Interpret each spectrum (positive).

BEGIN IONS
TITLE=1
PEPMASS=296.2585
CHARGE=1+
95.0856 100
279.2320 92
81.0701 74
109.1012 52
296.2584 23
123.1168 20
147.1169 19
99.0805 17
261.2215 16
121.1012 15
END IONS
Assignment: The ion is C18H34NO2+. (p = 1.00). Retention 611 s.
Annotated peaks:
- 81.0701: C6H9+
- 95.0856: C7H11+
- 99.0805: C6H11O+
- 109.1012: C8H13+
- 121.1012: C9H13+
- 123.1168: C9H15+
- 147.1169: C11H15+
- 261.2215: C18H29O+ (loss of H2O + NH3)
- 279.2320: C18H31O2+ (loss of NH3)
- 296.2584: precursor

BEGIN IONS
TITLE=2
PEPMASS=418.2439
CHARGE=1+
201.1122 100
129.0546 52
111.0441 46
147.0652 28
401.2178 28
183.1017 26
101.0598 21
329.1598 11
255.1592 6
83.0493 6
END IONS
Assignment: The ion is C20H36NO8+. (p = 1.00). Retention 564 s.
Annotated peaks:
- 83.0493: C5H7O+
- 101.0598: C5H9O2+
- 111.0441: C6H7O2+
- 129.0546: C6H9O3+
- 147.0652: C6H11O4+
- 183.1017: C10H15O3+
- 201.1122: C10H17O4+
- 255.1592: C14H23O4+
- 329.1598: C16H25O7+ (loss of C4H11NO)
- 401.2178: C20H33O8+ (loss of NH3)

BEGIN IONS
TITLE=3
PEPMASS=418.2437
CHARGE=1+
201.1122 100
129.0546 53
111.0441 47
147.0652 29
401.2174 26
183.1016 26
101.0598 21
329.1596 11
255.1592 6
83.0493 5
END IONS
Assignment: Tentative: (AA-BD)2 cylic (C20H32O8, [M+NH4]+), O=C1CCCCC(=O)OCCCCOC(=O)CCCCC(=O)OCCCCO1, or a close isomer. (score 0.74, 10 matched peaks). Retention 582 s.
Annotated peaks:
- 83.0493: C5H7O+
- 101.0598: C5H9O2+
- 111.0441: C6H7O2+
- 129.0546: C6H9O3+
- 147.0652: C6H11O4+
- 183.1016: C10H15O3+
- 201.1122: C10H17O4+
- 255.1592: C14H23O4+
- 401.2174: C20H33O8+ (loss of NH3)

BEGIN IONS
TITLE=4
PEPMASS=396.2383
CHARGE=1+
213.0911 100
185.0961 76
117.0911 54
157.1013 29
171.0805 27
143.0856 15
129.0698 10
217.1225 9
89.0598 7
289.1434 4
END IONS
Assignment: Ion C21H34NO6+, likely [M+NH4]+ of C21H30O6; structure open. (p = 0.97). Retention 604 s.
Annotated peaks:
- 117.0911: C6H13O2+
- 129.0698: C10H9+
- 143.0856: C11H11+
- 157.1013: C12H13+
- 171.0805: C12H11O+
- 185.0961: C13H13O+
- 213.0911: C14H13O2+
- 217.1225: C14H17O2+

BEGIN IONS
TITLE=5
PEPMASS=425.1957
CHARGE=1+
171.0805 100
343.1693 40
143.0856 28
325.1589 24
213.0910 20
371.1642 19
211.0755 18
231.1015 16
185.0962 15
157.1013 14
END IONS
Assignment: The ion is C25H29O6+. (p = 0.99). Retention 557 s.
Annotated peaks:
- 143.0856: C11H11+
- 157.1013: C12H13+
- 171.0805: C12H11O+
- 185.0962: C13H13O+
- 211.0755: C14H11O2+
- 213.0910: C14H13O2+
- 231.1015: C14H15O3+
- 325.1589: C24H21O+
- 343.1693: C24H23O2+ (loss of CH6O4)
- 371.1642: C25H23O3+ (loss of 3 H2O)

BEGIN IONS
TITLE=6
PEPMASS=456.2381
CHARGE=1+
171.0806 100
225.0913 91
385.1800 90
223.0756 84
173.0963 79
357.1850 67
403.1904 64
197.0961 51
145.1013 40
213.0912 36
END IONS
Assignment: Ion C26H34NO6+, likely [M+NH4]+ of C26H30O6; structure open. (p = 0.98). Retention 562 s.
Annotated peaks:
- 145.1013: C11H13+
- 171.0806: C12H11O+
- 173.0963: C12H13O+
- 197.0961: C14H13O+
- 213.0912: C14H13O2+
- 223.0756: C15H11O2+
- 225.0913: C15H13O2+
- 357.1850: C25H25O2+ (loss of CH9NO4)
- 385.1800: C26H25O3+ (loss of H9NO3)
- 403.1904: C26H27O4+ (loss of 2 H2O + NH3)

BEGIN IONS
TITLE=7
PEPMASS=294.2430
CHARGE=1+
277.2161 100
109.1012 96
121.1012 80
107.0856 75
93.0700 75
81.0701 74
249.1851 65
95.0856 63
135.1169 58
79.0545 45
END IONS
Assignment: The ion is C18H32NO2+. (p = 1.00). Retention 600 s.
Annotated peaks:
- 79.0545: C6H7+
- 81.0701: C6H9+
- 93.0700: C7H9+
- 95.0856: C7H11+
- 107.0856: C8H11+
- 109.1012: C8H13+
- 121.1012: C9H13+
- 135.1169: C10H15+
- 249.1851: C16H25O2+ (loss of C2H7N)
- 277.2161: C18H29O2+ (loss of NH3)

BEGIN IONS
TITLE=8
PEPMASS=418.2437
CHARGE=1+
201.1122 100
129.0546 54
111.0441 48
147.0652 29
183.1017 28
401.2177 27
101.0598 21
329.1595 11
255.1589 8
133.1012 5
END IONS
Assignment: The ion is C20H36NO8+. (p = 1.00). Retention 570 s.
Annotated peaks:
- 101.0598: C5H9O2+
- 111.0441: C6H7O2+
- 129.0546: C6H9O3+
- 133.1012: C10H13+
- 147.0652: C6H11O4+
- 183.1017: C10H15O3+
- 201.1122: C10H17O4+
- 255.1589: C14H23O4+
- 329.1595: C16H25O7+ (loss of C4H11NO)
- 401.2177: C20H33O8+ (loss of NH3)

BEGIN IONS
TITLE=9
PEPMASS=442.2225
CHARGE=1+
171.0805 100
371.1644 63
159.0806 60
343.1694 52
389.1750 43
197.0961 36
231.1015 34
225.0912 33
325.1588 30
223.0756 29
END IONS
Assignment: The ion is C25H32NO6+. (p = 0.98). Retention 554 s.
Annotated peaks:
- 159.0806: C11H11O+
- 171.0805: C12H11O+
- 197.0961: C14H13O+
- 223.0756: C15H11O2+
- 225.0912: C15H13O2+
- 231.1015: C14H15O3+
- 325.1588: C24H21O+
- 343.1694: C24H23O2+ (loss of CH9NO4)
- 371.1644: C25H23O3+ (loss of H9NO3)
- 389.1750: C25H25O4+ (loss of 2 H2O + NH3)

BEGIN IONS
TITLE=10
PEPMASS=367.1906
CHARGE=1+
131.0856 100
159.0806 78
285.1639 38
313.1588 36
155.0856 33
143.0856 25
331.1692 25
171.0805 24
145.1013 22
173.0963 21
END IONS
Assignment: The ion is C23H27O4+. (p = 0.99). Retention 589 s.
Annotated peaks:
- 131.0856: C10H11+
- 143.0856: C11H11+
- 145.1013: C11H13+
- 155.0856: C12H11+
- 159.0806: C11H11O+
- 171.0805: C12H11O+
- 173.0963: C12H13O+
- 285.1639: C22H21+ (loss of CH6O4)
- 313.1588: C23H21O+ (loss of 3 H2O)
- 331.1692: C23H23O2+ (loss of 2 H2O)

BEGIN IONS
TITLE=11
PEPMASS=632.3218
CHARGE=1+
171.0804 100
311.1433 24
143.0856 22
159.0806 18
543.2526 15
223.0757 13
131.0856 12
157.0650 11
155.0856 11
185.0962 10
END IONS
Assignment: Ion C37H46NO8+, likely [M+NH4]+ of C37H42O8; structure open. (p = 0.90). Retention 564 s.
Annotated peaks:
- 131.0856: C10H11+
- 143.0856: C11H11+
- 155.0856: C12H11+
- 157.0650: C11H9O+
- 159.0806: C11H11O+
- 171.0804: C12H11O+
- 185.0962: C13H13O+
- 223.0757: C15H11O2+
- 311.1433: C23H19O+
- 543.2526: C37H35O4+ (loss of H11NO4)

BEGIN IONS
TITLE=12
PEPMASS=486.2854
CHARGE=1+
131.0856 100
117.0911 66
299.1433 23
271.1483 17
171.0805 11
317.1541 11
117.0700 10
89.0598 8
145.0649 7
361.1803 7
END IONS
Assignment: Ion C28H40NO6+, likely [M+NH4]+ of C28H36O6; structure open. (p = 0.96). Retention 608 s.
Annotated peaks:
- 117.0700: C9H9+
- 117.0911: C6H13O2+
- 131.0856: C10H11+
- 145.0649: C10H9O+
- 171.0805: C12H11O+

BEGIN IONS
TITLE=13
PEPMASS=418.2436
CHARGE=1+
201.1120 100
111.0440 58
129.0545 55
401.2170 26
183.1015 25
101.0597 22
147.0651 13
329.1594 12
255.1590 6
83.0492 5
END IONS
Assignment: Tentative: (AA-BD)2 cylic (C20H32O8, [M+NH4]+), O=C1CCCCC(=O)OCCCCOC(=O)CCCCC(=O)OCCCCO1, or a close isomer. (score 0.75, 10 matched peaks). Retention 576 s.
Annotated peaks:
- 83.0492: C5H7O+
- 101.0597: C5H9O2+
- 111.0440: C6H7O2+
- 129.0545: C6H9O3+
- 147.0651: C6H11O4+
- 183.1015: C10H15O3+
- 201.1120: C10H17O4+
- 255.1590: C14H23O4+
- 401.2170: C20H33O8+ (loss of NH3)

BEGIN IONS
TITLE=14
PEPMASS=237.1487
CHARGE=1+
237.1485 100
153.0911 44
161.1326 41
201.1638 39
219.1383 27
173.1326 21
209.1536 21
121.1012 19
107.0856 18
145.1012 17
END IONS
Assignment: The ion is C14H21O3+. (p = 1.00). Retention 602 s.
Annotated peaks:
- 107.0856: C8H11+
- 121.1012: C9H13+
- 145.1012: C11H13+ (loss of C3H8O3)
- 153.0911: C9H13O2+ (loss of C5H8O)
- 161.1326: C12H17+ (loss of C2H4O3)
- 173.1326: C13H17+ (loss of CH2O2 + H2O)
- 209.1536: C13H21O2+ (loss of CO)
- 219.1383: C14H19O2+ (loss of H2O)
- 237.1485: precursor

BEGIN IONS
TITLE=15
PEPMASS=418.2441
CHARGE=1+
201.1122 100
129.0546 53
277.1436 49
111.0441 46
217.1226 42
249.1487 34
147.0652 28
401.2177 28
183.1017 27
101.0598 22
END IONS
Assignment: The ion is C20H36NO8+. (p = 1.00). Retention 600 s.
Annotated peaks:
- 101.0598: C5H9O2+
- 111.0441: C6H7O2+
- 129.0546: C6H9O3+
- 147.0652: C6H11O4+
- 183.1017: C10H15O3+
- 201.1122: C10H17O4+
- 217.1226: C14H17O2+
- 401.2177: C20H33O8+ (loss of NH3)

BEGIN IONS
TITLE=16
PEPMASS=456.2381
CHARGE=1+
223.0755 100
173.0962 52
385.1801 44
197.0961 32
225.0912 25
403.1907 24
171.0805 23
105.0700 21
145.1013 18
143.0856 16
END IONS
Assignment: The ion is C26H34NO6+. (p = 0.99). Retention 568 s.
Annotated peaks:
- 105.0700: C8H9+
- 143.0856: C11H11+
- 145.1013: C11H13+
- 171.0805: C12H11O+
- 173.0962: C12H13O+
- 197.0961: C14H13O+
- 223.0755: C15H11O2+
- 225.0912: C15H13O2+
- 385.1801: C26H25O3+ (loss of H9NO3)
- 403.1907: C26H27O4+ (loss of 2 H2O + NH3)

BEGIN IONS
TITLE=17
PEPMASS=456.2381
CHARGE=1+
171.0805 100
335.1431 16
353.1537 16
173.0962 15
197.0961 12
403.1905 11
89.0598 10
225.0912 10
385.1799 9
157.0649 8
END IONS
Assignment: The ion is C26H34NO6+. (p = 0.98). Retention 574 s.
Annotated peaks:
- 157.0649: C11H9O+
- 171.0805: C12H11O+
- 173.0962: C12H13O+
- 197.0961: C14H13O+
- 225.0912: C15H13O2+
- 353.1537: C25H21O2+
- 385.1799: C26H25O3+ (loss of H9NO3)
- 403.1905: C26H27O4+ (loss of 2 H2O + NH3)

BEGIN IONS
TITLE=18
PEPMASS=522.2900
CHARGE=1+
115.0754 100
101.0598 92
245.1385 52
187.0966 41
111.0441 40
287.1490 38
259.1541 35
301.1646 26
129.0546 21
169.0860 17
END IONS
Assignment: Ion C24H44NO11+, likely [M+NH4]+ of C24H40O11; structure open. (p = 0.91). Retention 560 s.
Annotated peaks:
- 101.0598: C5H9O2+
- 111.0441: C6H7O2+
- 115.0754: C6H11O2+
- 129.0546: C6H9O3+
- 169.0860: C9H13O3+
- 187.0966: C9H15O4+
- 245.1385: C12H21O5+
- 259.1541: C13H23O5+
- 287.1490: C14H23O6+
- 301.1646: C15H25O6+

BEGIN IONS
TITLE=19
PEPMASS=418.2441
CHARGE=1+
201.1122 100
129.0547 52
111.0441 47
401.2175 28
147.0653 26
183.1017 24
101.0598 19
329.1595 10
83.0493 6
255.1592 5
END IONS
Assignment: The ion is C20H36NO8+. (p = 1.00). Retention 606 s.
Annotated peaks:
- 83.0493: C5H7O+
- 101.0598: C5H9O2+
- 111.0441: C6H7O2+
- 129.0547: C6H9O3+
- 147.0653: C6H11O4+
- 183.1017: C10H15O3+
- 201.1122: C10H17O4+
- 255.1592: C14H23O4+
- 329.1595: C16H25O7+ (loss of C4H11NO)
- 401.2175: C20H33O8+ (loss of NH3)

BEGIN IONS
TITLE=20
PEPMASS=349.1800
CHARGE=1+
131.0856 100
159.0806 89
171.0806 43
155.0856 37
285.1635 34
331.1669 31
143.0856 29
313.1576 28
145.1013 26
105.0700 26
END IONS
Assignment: The ion is C23H25O3+. (p = 1.00). Retention 589 s.
Annotated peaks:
- 105.0700: C8H9+
- 131.0856: C10H11+
- 143.0856: C11H11+
- 145.1013: C11H13+
- 155.0856: C12H11+
- 159.0806: C11H11O+
- 171.0806: C12H11O+
- 285.1635: C22H21+ (loss of CH2O2 + H2O)

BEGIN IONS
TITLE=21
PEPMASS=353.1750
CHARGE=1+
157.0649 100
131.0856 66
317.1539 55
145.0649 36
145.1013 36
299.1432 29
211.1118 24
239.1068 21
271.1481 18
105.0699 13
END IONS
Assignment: The ion is C22H25O4+. (p = 0.99). Retention 585 s.
Annotated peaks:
- 105.0699: C8H9+
- 131.0856: C10H11+
- 145.0649: C10H9O+
- 145.1013: C11H13+
- 157.0649: C11H9O+
- 211.1118: C15H15O+
- 239.1068: C16H15O2+
- 271.1481: C21H19+ (loss of CH6O4)
- 299.1432: C22H19O+ (loss of 3 H2O)
- 317.1539: C22H21O2+ (loss of 2 H2O)

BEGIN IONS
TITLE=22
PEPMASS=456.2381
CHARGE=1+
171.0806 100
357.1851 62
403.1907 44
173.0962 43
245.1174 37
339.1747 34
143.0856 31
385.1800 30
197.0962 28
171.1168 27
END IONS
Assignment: The ion is C26H34NO6+. (p = 0.91). Retention 555 s.
Annotated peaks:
- 143.0856: C11H11+
- 171.0806: C12H11O+
- 171.1168: C13H15+
- 173.0962: C12H13O+
- 197.0962: C14H13O+
- 245.1174: C15H17O3+
- 339.1747: C25H23O+
- 357.1851: C25H25O2+ (loss of CH9NO4)
- 385.1800: C26H25O3+ (loss of H9NO3)
- 403.1907: C26H27O4+ (loss of 2 H2O + NH3)

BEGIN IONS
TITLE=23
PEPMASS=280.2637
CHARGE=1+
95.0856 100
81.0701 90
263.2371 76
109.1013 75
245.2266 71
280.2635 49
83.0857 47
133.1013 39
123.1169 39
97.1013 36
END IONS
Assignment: The ion is C18H34NO+. Likely class: Fatty Acyls. (p = 0.99). Retention 603 s.
Annotated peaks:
- 81.0701: C6H9+
- 83.0857: C6H11+
- 95.0856: C7H11+
- 97.1013: C7H13+
- 109.1013: C8H13+
- 123.1169: C9H15+
- 133.1013: C10H13+
- 245.2266: C18H29+ (loss of H2O + NH3)
- 263.2371: C18H31O+ (loss of NH3)
- 280.2635: precursor

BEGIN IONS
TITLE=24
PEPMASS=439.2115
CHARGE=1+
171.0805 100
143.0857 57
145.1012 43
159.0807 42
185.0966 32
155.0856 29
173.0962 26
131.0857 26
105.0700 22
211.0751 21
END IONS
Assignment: The ion is C26H31O6+. (p = 0.99). Retention 569 s.
Annotated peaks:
- 105.0700: C8H9+
- 131.0857: C10H11+
- 143.0857: C11H11+
- 145.1012: C11H13+
- 155.0856: C12H11+
- 159.0807: C11H11O+
- 171.0805: C12H11O+
- 173.0962: C12H13O+
- 185.0966: C13H13O+
- 211.0751: C14H11O2+

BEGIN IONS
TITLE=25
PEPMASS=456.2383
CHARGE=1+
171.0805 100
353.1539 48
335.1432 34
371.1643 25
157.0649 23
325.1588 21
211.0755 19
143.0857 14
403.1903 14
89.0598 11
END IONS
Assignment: Ion C26H34NO6+, likely [M+NH4]+ of C26H30O6; structure open. (p = 0.97). Retention 586 s.
Annotated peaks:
- 143.0857: C11H11+
- 157.0649: C11H9O+
- 171.0805: C12H11O+
- 211.0755: C14H11O2+
- 325.1588: C24H21O+
- 353.1539: C25H21O2+
- 371.1643: C25H23O3+ (loss of CH11NO3)
- 403.1903: C26H27O4+ (loss of 2 H2O + NH3)

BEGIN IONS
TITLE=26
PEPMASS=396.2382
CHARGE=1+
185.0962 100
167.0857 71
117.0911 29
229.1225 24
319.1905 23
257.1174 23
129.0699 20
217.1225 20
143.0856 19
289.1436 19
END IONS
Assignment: Ion C21H34NO6+, likely [M+NH4]+ of C21H30O6; structure open. (p = 0.98). Retention 598 s.
Annotated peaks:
- 117.0911: C6H13O2+
- 129.0699: C10H9+
- 143.0856: C11H11+
- 167.0857: C13H11+
- 185.0962: C13H13O+
- 217.1225: C14H17O2+
- 319.1905: C19H27O4+ (loss of C2H7NO2)

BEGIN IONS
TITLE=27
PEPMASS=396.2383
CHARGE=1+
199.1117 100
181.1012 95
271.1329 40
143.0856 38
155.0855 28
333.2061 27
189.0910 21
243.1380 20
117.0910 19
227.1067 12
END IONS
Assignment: Ion C21H34NO6+, likely [M+NH4]+ of C21H30O6; structure open. (p = 0.96). Retention 556 s.
Annotated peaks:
- 117.0910: C6H13O2+
- 143.0856: C11H11+
- 155.0855: C12H11+
- 181.1012: C14H13+
- 189.0910: C12H13O2+
- 199.1117: C14H15O+
- 333.2061: C20H29O4+ (loss of CH5NO2)

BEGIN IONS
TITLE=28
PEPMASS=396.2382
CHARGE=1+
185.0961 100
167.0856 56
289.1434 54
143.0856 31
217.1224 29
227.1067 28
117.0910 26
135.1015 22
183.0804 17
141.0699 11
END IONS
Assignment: Ion C21H34NO6+, likely [M+NH4]+ of C21H30O6; structure open. (p = 0.97). Retention 592 s.
Annotated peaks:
- 117.0910: C6H13O2+
- 135.1015: C6H15O3+
- 141.0699: C11H9+
- 143.0856: C11H11+
- 167.0856: C13H11+
- 183.0804: C13H11O+
- 185.0961: C13H13O+
- 217.1224: C14H17O2+

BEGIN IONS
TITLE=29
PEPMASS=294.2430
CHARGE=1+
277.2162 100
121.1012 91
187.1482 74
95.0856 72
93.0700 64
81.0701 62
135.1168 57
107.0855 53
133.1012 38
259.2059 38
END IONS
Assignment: The ion is C18H32NO2+. (p = 1.00). Retention 592 s.
Annotated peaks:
- 81.0701: C6H9+
- 93.0700: C7H9+
- 95.0856: C7H11+
- 107.0855: C8H11+
- 121.1012: C9H13+
- 133.1012: C10H13+
- 135.1168: C10H15+
- 259.2059: C18H27O+ (loss of H2O + NH3)
- 277.2162: C18H29O2+ (loss of NH3)

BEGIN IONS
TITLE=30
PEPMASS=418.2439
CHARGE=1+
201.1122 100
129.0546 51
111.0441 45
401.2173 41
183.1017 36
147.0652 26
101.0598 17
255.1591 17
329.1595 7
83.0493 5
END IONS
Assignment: Formula C20H32O8, ion [M+NH4]+. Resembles (AA-BD)2 cylic (O=C1CCCCC(=O)OCCCCOC(=O)CCCCC(=O)OCCCCO1) but not peak for peak; possibly an isomer. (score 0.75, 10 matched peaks). Retention 588 s.
Annotated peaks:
- 83.0493: C5H7O+
- 101.0598: C5H9O2+
- 111.0441: C6H7O2+
- 129.0546: C6H9O3+
- 147.0652: C6H11O4+
- 183.1017: C10H15O3+
- 201.1122: C10H17O4+
- 255.1591: C14H23O4+
- 401.2173: C20H33O8+ (loss of NH3)

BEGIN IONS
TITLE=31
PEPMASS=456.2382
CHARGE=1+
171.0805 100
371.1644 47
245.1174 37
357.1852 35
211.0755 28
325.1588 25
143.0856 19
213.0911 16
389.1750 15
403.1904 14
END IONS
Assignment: Ion C26H34NO6+, likely [M+NH4]+ of C26H30O6; structure open. (p = 0.97). Retention 593 s.
Annotated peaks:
- 143.0856: C11H11+
- 171.0805: C12H11O+
- 211.0755: C14H11O2+
- 213.0911: C14H13O2+
- 245.1174: C15H17O3+
- 325.1588: C24H21O+
- 357.1852: C25H25O2+ (loss of CH9NO4)
- 371.1644: C25H23O3+ (loss of CH11NO3)
- 389.1750: C25H25O4+ (loss of CH9NO2)
- 403.1904: C26H27O4+ (loss of 2 H2O + NH3)

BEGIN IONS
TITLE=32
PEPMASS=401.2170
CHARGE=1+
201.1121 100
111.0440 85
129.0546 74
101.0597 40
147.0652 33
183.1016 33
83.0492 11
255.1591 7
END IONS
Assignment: The ion is C20H33O8+. Likely class: Carboxylic acids and derivatives. (p = 1.00). Retention 575 s.
Annotated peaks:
- 83.0492: C5H7O+
- 101.0597: C5H9O2+
- 111.0440: C6H7O2+
- 129.0546: C6H9O3+
- 147.0652: C6H11O4+
- 183.1016: C10H15O3+
- 201.1121: C10H17O4+
- 255.1591: C14H23O4+

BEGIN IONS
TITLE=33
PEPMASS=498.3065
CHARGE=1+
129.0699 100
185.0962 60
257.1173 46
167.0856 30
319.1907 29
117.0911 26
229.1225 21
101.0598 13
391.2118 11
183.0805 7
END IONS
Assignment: The ion is C26H44NO8+. (p = 0.98). Retention 604 s.
Annotated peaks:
- 101.0598: C5H9O2+
- 117.0911: C6H13O2+
- 129.0699: C10H9+
- 167.0856: C13H11+
- 183.0805: C13H11O+
- 185.0962: C13H13O+
- 229.1225: C15H17O2+
- 257.1173: C16H17O3+
- 319.1907: C19H27O4+

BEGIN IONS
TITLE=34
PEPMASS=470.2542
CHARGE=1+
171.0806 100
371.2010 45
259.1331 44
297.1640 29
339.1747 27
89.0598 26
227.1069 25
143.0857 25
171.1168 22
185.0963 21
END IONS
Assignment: Ion C27H36NO6+, likely [M+NH4]+ of C27H32O6; structure open. (p = 0.99). Retention 598 s.
Annotated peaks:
- 143.0857: C11H11+
- 171.0806: C12H11O+
- 171.1168: C13H15+
- 185.0963: C13H13O+
- 227.1069: C15H15O2+
- 259.1331: C16H19O3+
- 339.1747: C25H23O+
- 371.2010: C26H27O2+ (loss of CH9NO4)

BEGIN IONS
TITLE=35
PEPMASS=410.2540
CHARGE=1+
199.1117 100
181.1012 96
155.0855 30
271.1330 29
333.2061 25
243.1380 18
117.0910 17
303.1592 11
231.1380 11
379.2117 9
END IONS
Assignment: Ion C22H36NO6+, likely [M+NH4]+ of C22H32O6; structure open. (p = 0.90). Retention 609 s.
Annotated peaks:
- 117.0910: C6H13O2+
- 155.0855: C12H11+
- 181.1012: C14H13+
- 199.1117: C14H15O+
- 231.1380: C15H19O2+
- 333.2061: C20H29O4+ (loss of C2H7NO2)
- 379.2117: C21H31O6+ (loss of CH5N)

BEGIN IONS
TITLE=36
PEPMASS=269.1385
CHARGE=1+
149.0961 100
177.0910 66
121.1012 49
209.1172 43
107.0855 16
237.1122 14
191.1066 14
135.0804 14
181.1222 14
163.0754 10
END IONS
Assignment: The ion is C14H21O5+. (p = 1.00). Retention 573 s.
Annotated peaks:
- 107.0855: C8H11+
- 121.1012: C9H13+
- 135.0804: C9H11O+
- 149.0961: C10H13O+
- 163.0754: C10H11O2+
- 177.0910: C11H13O2+ (loss of C3H8O3)
- 181.1222: C11H17O2+ (loss of C3H4O3)
- 191.1066: C12H15O2+ (loss of C2H6O3)
- 209.1172: C12H17O3+ (loss of C2H4O2)
- 237.1122: C13H17O4+ (loss of CH4O)

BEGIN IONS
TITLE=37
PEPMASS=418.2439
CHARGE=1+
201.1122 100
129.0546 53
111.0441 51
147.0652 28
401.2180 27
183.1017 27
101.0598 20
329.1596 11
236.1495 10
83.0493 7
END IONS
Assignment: The ion is C20H36NO8+. (p = 1.00). Retention 558 s.
Annotated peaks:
- 83.0493: C5H7O+
- 101.0598: C5H9O2+
- 111.0441: C6H7O2+
- 129.0546: C6H9O3+
- 147.0652: C6H11O4+
- 183.1017: C10H15O3+
- 201.1122: C10H17O4+
- 236.1495: C10H22NO5+
- 329.1596: C16H25O7+ (loss of C4H11NO)
- 401.2180: C20H33O8+ (loss of NH3)

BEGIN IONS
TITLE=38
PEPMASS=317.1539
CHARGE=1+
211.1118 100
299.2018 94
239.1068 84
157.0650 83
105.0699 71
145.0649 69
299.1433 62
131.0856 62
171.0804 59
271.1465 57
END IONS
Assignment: The ion is C22H21O2+. This ion alone may not settle the call. (p = 0.96). Retention 586 s.
Annotated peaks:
- 105.0699: C8H9+
- 131.0856: C10H11+
- 145.0649: C10H9O+
- 157.0650: C11H9O+
- 171.0804: C12H11O+
- 211.1118: C15H15O+
- 239.1068: C16H15O2+ (loss of C6H6)
- 299.1433: C22H19O+ (loss of H2O)

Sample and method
Source given for the study: environmental samples
Acquired on: Q Exactive
Preparation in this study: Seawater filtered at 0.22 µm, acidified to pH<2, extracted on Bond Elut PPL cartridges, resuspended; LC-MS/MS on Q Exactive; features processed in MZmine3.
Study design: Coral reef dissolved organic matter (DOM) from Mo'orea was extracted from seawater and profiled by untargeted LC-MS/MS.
Method: Q Exactive LC-MS/MS, PPL extract
Setting: coral reef, Mo'orea
Material: seawater DOM (PPL extract)
Project: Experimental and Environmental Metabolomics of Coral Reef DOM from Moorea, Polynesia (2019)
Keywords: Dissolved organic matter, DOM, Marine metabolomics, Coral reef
